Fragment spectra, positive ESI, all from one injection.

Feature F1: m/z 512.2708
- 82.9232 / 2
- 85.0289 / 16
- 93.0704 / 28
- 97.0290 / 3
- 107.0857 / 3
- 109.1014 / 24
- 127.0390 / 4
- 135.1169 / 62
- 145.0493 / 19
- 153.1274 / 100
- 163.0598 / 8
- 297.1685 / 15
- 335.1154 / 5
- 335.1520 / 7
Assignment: C22H42NO12+; most likely C22H38O12 as [M+NH4]+. No structure assigned. Observed at 3.4 min.
Fragment ions: 85.0289 C4H5O2+; 93.0704 C7H9+; 109.1014 C8H13+; 127.0390 C6H7O3+; 135.1169 C10H15+; 145.0493 C6H9O4+; 153.1274 C10H17O+; 163.0598 C6H11O5+

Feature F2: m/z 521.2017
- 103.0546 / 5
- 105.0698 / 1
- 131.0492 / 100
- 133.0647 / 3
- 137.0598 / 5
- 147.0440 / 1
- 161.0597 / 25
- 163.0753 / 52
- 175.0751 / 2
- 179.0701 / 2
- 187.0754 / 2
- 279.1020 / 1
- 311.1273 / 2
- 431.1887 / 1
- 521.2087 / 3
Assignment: Composition C26H33O11+; not identified further. Observed at 3.8 min.
Fragment ions: 103.0546 C8H7+; 131.0492 C9H7O+; 137.0598 C8H9O2+; 161.0597 C10H9O2+; 163.0753 C10H11O2+

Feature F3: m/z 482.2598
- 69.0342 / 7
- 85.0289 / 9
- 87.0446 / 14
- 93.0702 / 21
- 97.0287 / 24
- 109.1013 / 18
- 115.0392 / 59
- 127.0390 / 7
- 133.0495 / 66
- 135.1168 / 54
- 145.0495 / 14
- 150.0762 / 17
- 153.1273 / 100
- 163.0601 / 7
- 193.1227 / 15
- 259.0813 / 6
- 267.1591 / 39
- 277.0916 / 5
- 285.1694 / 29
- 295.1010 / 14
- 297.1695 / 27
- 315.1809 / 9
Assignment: C21H40NO11+; most likely C21H36O11 as [M+NH4]+. No structure assigned. Observed at 3.9 min.
Fragment ions: 69.0342 C4H5O+; 85.0289 C4H5O2+; 87.0446 C4H7O2+; 93.0702 C7H9+; 97.0287 C5H5O2+; 109.1013 C8H13+; 115.0392 C5H7O3+; 127.0390 C6H7O3+; 133.0495 C5H9O4+; 135.1168 C10H15+; 145.0495 C6H9O4+; 150.0762 C5H12NO4+; 153.1273 C10H17O+; 163.0601 C6H11O5+; 193.1227 C12H17O2+; 259.0813 C11H15O7+; 277.0916 C11H17O8+; 285.1694 C15H25O5+; 315.1809 C16H27O6+

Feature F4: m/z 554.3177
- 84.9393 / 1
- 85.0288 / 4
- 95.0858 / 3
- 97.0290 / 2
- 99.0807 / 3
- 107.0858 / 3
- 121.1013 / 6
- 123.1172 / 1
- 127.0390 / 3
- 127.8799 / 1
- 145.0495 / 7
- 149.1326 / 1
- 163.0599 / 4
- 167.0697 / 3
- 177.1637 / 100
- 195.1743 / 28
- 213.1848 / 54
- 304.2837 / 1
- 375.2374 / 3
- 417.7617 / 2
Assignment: C25H48NO12+; most likely C25H44O12 as [M+NH4]+. No structure assigned. Observed at 4.0 min.
Fragment ions: 85.0288 C4H5O2+; 121.1013 C9H13+; 145.0495 C6H9O4+; 163.0599 C6H11O5+; 177.1637 C13H21+; 195.1743 C13H23O+; 213.1848 C13H25O2+

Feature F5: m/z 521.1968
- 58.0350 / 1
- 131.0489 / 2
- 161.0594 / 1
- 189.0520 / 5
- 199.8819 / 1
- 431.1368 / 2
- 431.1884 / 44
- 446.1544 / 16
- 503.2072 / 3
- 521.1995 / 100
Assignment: Unassigned. Observed at 4.0 min.

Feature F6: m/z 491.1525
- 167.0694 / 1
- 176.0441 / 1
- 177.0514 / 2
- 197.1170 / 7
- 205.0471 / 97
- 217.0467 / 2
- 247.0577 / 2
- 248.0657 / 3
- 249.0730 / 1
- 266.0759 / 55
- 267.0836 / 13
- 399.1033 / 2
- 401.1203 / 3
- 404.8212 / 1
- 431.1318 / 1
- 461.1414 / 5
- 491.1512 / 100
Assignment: C22H28NaO11+; most likely C22H28O11 as [M+Na]+. No structure assigned. Observed at 4.1 min.
Fragment ions: 197.1170 C11H17O3+; 205.0471 C9H10NaO4+; 266.0759 C11H15NaO6+•; 267.0836 C11H16NaO6+; 461.1414 C21H26NaO10+; 491.1512 C22H28NaO11+ (precursor)
Possible structures for C22H28O11 [M+Na]+ (probability): COc1cc(C(=O)C(CO)Oc2c(OC)cc(C(O)C(O)CO)cc2OC)cc(OC)c1O (in silico), p=0.19; something else, p=0.81

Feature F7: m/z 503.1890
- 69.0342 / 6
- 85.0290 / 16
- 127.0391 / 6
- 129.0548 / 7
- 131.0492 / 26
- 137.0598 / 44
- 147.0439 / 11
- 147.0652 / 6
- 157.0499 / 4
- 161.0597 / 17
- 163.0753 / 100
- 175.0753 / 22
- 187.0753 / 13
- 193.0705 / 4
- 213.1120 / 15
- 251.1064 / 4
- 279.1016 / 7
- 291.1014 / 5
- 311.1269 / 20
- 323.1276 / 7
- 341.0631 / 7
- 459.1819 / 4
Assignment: Composition C26H31O10+; not identified further. Observed at 4.1 min.
Fragment ions: 69.0342 C4H5O+; 85.0290 C4H5O2+; 127.0391 C6H7O3+; 129.0548 C6H9O3+; 131.0492 C9H7O+; 137.0598 C8H9O2+; 147.0439 C9H7O2+; 147.0652 C6H11O4+; 157.0499 C7H9O4+; 161.0597 C10H9O2+; 163.0753 C10H11O2+; 175.0753 C11H11O2+; 187.0753 C12H11O2+; 193.0705 C7H13O6+; 213.1120 C11H17O4+; 251.1064 C17H15O2+; 279.1016 C18H15O3+; 291.1014 C19H15O3+; 311.1269 C19H19O4+; 323.1276 C20H19O4+

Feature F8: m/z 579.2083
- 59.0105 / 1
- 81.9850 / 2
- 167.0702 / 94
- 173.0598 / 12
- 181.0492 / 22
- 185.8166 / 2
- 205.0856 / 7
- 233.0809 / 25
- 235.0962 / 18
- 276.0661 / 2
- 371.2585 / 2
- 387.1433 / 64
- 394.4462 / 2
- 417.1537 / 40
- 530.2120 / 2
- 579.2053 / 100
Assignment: Composition C28H35O13+; not identified further. Observed at 4.1 min.
Fragment ions: 167.0702 C9H11O3+; 173.0598 C11H9O2+; 181.0492 C9H9O4+; 205.0856 C12H13O3+; 233.0809 C13H13O4+; 235.0962 C13H15O4+; 387.1433 C21H23O7+; 417.1537 C22H25O8+; 579.2053 C28H35O13+ (precursor)
Possible structures for C28H36O14 [M+H-H2O]+ (probability): COc1cc(C2OCC3(OC4OC(CO)C(O)C(O)C4O)C(c4cc(OC)c(O)c(OC)c4)OCC23)cc(OC)c1O, p=0.15; something else, p=0.85

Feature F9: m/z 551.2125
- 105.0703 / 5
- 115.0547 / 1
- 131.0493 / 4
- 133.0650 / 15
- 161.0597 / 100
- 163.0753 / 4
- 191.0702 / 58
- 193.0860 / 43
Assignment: Level 3: related to the [M+H-H2O]+ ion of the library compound, COc1ccc(C(OC2OC(CO)C(O)C(O)C2O)C(CO)Oc2ccc(C=CCO)cc2OC)cc1O, with +CH2O (+30.0106 Da). 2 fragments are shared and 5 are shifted. That gives C27H35O12+. The scaffold is a hypothesis. Observed at 4.1 min.
Fragment ions: 105.0703 C8H9+; 115.0547 C9H7+; 131.0493 C9H7O+; 133.0650 C9H9O+; 161.0597 C10H9O2+; 163.0753 C10H11O2+; 191.0702 C11H11O3+; 193.0860 C11H13O3+

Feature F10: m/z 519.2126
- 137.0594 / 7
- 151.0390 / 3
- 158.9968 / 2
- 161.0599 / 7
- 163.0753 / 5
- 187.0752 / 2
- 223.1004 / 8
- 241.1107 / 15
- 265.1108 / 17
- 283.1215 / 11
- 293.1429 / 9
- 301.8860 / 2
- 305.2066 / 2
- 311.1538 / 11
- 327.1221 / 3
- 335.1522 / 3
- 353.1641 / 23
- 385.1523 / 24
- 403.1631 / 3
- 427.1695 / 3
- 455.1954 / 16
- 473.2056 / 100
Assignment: Unassigned. Observed at 4.2 min.

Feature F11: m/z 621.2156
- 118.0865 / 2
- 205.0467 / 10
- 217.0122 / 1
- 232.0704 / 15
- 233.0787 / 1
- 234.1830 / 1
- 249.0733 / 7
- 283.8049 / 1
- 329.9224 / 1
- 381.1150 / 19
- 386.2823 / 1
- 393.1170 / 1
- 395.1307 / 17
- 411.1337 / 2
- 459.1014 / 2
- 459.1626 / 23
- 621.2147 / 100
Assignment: C28H38NaO14+; most likely C28H38O14 as [M+Na]+. No structure assigned. Likely class: Lignan glycosides. Observed at 4.2 min.
Fragment ions: 205.0467 C9H10NaO4+; 232.0704 C11H13NaO4+•; 233.0787 C11H14NaO4+; 249.0733 C11H14NaO5+; 381.1150 C16H22NaO9+; 395.1307 C17H24NaO9+; 459.1626 C22H28NaO9+; 621.2147 C28H38NaO14+ (precursor)
Possible structures for C28H38O14 [M+Na]+ (probability): COc1cc(C=CCO)cc(OC)c1OC(CO)C(O)c1cc(OC)c(OC2OC(CO)C(O)C(O)C2O)c(OC)c1, p=0.44; COc1cc(C(O)C(COC2OC(CO)C(O)C(O)C2O)Oc2c(OC)cc(CC=CO)cc2OC)cc(OC)c1O, p=0.04; COc1cc(OC(CO)C(O)c2cc(OC)c(OC3OC(CO)C(O)C(O)C3O)c(OC)c2)c(OC)cc1C=CCO, p=0.04; something else, p=0.48

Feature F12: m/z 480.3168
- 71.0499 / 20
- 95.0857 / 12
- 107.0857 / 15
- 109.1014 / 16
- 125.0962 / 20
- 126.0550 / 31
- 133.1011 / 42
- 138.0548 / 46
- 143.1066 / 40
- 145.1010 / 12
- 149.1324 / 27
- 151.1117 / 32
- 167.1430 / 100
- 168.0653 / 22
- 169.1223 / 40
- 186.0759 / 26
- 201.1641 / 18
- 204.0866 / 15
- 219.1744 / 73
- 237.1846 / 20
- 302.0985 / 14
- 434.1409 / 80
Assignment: Composition C23H46NO9+; not identified further. Observed at 4.2 min.
Fragment ions: 71.0499 C4H7O+; 95.0857 C7H11+; 107.0857 C8H11+; 109.1014 C8H13+; 125.0962 C8H13O+; 133.1011 C10H13+; 143.1066 C8H15O2+; 145.1010 C11H13+; 149.1324 C11H17+; 151.1117 C10H15O+; 167.1430 C11H19O+; 168.0653 C8H10NO3+; 169.1223 C10H17O2+; 186.0759 C8H12NO4+; 201.1641 C15H21+; 204.0866 C8H14NO5+; 219.1744 C15H23O+; 237.1846 C15H25O2+

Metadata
Species: Symphyotrichum dumosum
Instrument: Orbitrap Fusion
This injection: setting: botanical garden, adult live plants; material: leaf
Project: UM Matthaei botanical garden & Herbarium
